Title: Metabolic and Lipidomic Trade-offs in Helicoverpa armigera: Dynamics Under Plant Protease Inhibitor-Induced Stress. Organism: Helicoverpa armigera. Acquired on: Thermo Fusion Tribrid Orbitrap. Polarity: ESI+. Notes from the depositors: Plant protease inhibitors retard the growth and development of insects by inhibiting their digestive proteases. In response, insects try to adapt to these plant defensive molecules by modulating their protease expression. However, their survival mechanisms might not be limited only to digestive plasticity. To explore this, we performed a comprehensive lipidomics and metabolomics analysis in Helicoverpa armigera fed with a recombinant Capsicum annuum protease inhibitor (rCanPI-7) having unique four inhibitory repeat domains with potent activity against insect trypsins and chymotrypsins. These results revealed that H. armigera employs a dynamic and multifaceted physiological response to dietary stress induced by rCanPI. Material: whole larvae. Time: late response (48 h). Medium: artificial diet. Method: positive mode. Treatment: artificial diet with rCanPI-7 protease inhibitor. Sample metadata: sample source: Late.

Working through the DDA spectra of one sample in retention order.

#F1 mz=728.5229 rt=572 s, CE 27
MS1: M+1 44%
184.0720 100 C5H15NO4P+
[M+H]+ of PC 32:3, C40H74NO8P.

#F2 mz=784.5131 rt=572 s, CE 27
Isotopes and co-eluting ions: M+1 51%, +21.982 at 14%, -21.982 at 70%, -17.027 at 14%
184.0720 100
263.2349 4 C18H31O+
599.4992 60 C39H67O4+ (C3H8NO6P lost)
PS 36:4, C42H74NO10P, [M+H]+; phosphatidylserine by its class-specific fragments.

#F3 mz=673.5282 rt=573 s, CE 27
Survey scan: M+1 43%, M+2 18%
184.0721 100 C5H15NO4P+
C37H74N2O6P+; most likely C37H73N2O6P as [M+H]+. No structure assigned.

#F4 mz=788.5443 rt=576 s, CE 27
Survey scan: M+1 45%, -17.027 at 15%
81.0694 4 C6H9+
95.0850 5 C7H11+
184.0719 35 C5H15NO4P+
263.2350 5 C18H31O+
337.2716 4 C21H37O3+
599.4990 100 C39H67O4+ (C3H12NO6P lost)
Composition C42H79NO10P+; not identified further. Class: Glycerophospholipids.

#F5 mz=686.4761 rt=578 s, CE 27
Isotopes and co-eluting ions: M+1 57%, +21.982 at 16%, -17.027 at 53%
95.0849 4 C7H11+
109.1005 4 C8H13+
184.0718 4
429.2690 7
430.2722 11
545.4523 100 C35H61O4+ (C2H8NO4P lost)
669.4850 6
PE 32:3, C37H68NO8P, [M+H]+; phosphatidylethanolamine by its class-specific fragments.

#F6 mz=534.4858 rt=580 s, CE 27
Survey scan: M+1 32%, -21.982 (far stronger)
256.2615 64 C16H34NO+
284.2926 5 C18H38NO+
534.4818 100 C32H65NNaO3+ (precursor)
Composition C32H65NNaO3+; not identified further. This ion alone may not settle the call.

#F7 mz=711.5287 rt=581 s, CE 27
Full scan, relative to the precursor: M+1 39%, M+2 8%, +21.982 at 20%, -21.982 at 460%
79.0568 3
79.0598 2
151.0467 1 C5H8N2NaO2+
152.0307 1 C5H7NNaO3+
169.0573 2 C5H10N2NaO3+
184.0722 1 C10H11NNaO+
412.2427 1 C23H35NNaO4+
429.2692 13 C23H38N2NaO4+
431.2854 1 C23H40N2NaO4+
564.4712 3 C36H63NNaO2+ (C5H9NO4 lost)
583.4641 1
694.4970 5 C41H69NNaO6+ (NH3 lost)
711.5232 100 C41H72N2NaO6+ (precursor)
C41H72N2NaO6+; most likely C41H72N2O6 as [M+Na]+. No structure assigned.
Chance of each structure for C41H72N2O6 [M+Na]+: CCCCCC=CCC=CC(CCCCCCC(=O)NC(CCC(N)=O)C(=O)O)OC(=O)CCCCCCCC=CCCCCCCCC (in silico), p=0.18; CCCCCCCCC=CCCCCCCCC(=O)OC(C)CCCC=CCC=CCCCCCCCC(=O)NC(CCC(N)=O)C(=O)O (in silico), p=0.04; not listed, p=0.78

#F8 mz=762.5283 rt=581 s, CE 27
81.0694 7 C6H9+
93.0694 5 C7H9+
95.0850 9 C7H11+
109.1006 7 C8H13+
119.0848 5 C9H11+
121.1004 6 C9H13+
184.0719 14 C5H15NO4P+
337.2711 30 C21H37O3+
573.4836 100 C37H65O4+ (C3H12NO6P lost)
621.4835 43 C34H70O7P+ (C6H7NO3 lost)
C40H77NO10P+; most likely C40H73O10P as [M+NH4]+. No structure assigned.

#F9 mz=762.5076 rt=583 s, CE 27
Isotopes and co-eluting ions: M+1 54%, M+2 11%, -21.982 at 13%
81.0694 7 C6H9+
93.0694 6 C7H9+
95.0850 10 C7H11+
107.0848 5 C8H11+
109.1005 6 C8H13+
119.0847 5 C9H11+
121.1004 8 C9H13+
131.0846 5 C10H11+
133.1004 5 C10H13+
135.1159 5 C10H15+
184.0720 16 C5H15NO4P+
337.2711 36 C21H37O3+
573.4836 100 C37H65O4+ (C6H8NO4P lost)
621.4833 48 C41H65O4+ (C2H8NO4P lost)
Composition C43H73NO8P+; not identified further. Class: Glycerophospholipids.

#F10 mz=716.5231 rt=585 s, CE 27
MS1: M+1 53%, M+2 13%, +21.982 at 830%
184.0720 100 C5H15NO4P+
Composition C39H75NO8P+; not identified further. Class: Glycerophospholipids.

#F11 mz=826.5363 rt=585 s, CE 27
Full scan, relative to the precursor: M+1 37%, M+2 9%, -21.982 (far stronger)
86.0959 11 C5H12N+
146.9807 30 C2H5NaO4P+
184.0720 28
549.4843 7
621.4833 6
643.4648 100
767.4548 17 C43H69NaO8P+ (C3H9N lost)
826.5269 8 C46H78NNaO8P+ (precursor)
C46H78NNaO8P+; most likely C46H78NO8P as [M+Na]+. No structure assigned. Class: Glycerophospholipids.

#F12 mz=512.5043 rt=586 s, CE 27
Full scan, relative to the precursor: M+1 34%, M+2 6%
228.2306 2 C14H30NO+
255.2302 1 C16H31O2+
256.2617 29 C16H34NO+
283.2611 24 C18H35O2+
284.2927 2 C18H38NO+
311.2922 2 C20H39O2+
512.5003 100 C32H66NO3+ (precursor)
Composition C32H66NO3+; not identified further.

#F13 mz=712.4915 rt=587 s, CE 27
81.0694 4 C6H9+
95.0851 4 C7H11+
121.1003 7 C9H13+
135.1158 5 C10H15+
429.2690 10
430.2724 14
571.4679 100 C37H63O4+ (C2H8NO4P lost)
695.5000 10
Composition C39H71NO8P+; not identified further.

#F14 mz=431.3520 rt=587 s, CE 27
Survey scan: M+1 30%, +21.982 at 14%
85.1008 5 C6H13+
95.0851 5 C7H11+
151.0745 14 C9H11O2+
165.0537 6 C9H9O3+
165.0901 7 C10H13O2+
167.0692 100 C9H11O3+
177.0899 7 C11H13O2+
179.0692 6 C10H11O3+
181.0848 6 C10H13O3+
189.0899 6 C12H13O2+
193.0847 14 C11H13O3+
203.1054 8 C13H15O2+
207.1003 20 C12H15O3+
217.1209 6 C14H17O2+
221.1158 10 C13H17O3+
235.1313 5 C14H19O3+ (C14H28 lost)
413.3389 6 C28H45O2+ (H2O lost)
431.3493 34 C28H47O3+ (precursor)
C28H47O3+; most likely C28H46O3 as [M+H]+. No structure assigned. Class: Prenol lipids.
Chance of each structure for C28H46O3 [M+H]+: CC(=CCC1=C(O)C(C)=C(C)C(=O)C1=O)CCCC(C)CCCC(C)CCCC(C)C, p=0.25; CC1=C(C)C2=C(CCC(C)(CCCC(C)CCCC(C)CCCC(C)C)O2)C(=O)C1=O, p=0.19; 2-hexadecyl-2,7,8-trimethyl-3,4-dihydrochromene-5,6-dione, CCCCCCCCCCCCCCCCC1(C)CCC2=C(O1)C(C)=C(C)C(=O)C2=O, p=0.03; not listed, p=0.53

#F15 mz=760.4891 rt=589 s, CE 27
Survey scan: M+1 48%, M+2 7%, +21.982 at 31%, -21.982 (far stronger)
120.9653 33
164.0071 73 C2H8NNaO4P+
184.0720 26
597.4835 34
619.4653 100 C39H64NaO4+ (C2H8NO4P lost)
637.4755 4
717.4415 20 C39H67NaO8P+ (C2H5N lost)
760.4825 13 C41H72NNaO8P+ (precursor)
Composition C41H72NNaO8P+; not identified further. Class: Glycerophospholipids.

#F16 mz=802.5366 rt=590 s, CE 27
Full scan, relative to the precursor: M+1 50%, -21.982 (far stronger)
86.0960 14 C5H12N+
146.9808 50 C2H5NaO4P+
184.0721 17
597.4840 19
619.4658 100
743.4576 24 C41H69NaO8P+ (C3H9N lost)
802.5301 13 C44H78NNaO8P+ (precursor)
C44H78NNaO8P+; most likely C44H78NO8P as [M+Na]+. No structure assigned.

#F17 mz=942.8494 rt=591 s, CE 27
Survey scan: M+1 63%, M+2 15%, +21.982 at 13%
256.2615 10 C16H34NO+
283.2608 8 C18H35O2+
337.2711 44 C21H37O3+
512.5000 100 C32H66NO3+
Composition C60H112NO6+; not identified further.

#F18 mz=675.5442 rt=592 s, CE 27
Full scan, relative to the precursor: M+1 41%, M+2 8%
184.0721 100 C5H15NO4P+
C37H76N2O6P+; most likely C37H75N2O6P as [M+H]+. No structure assigned.
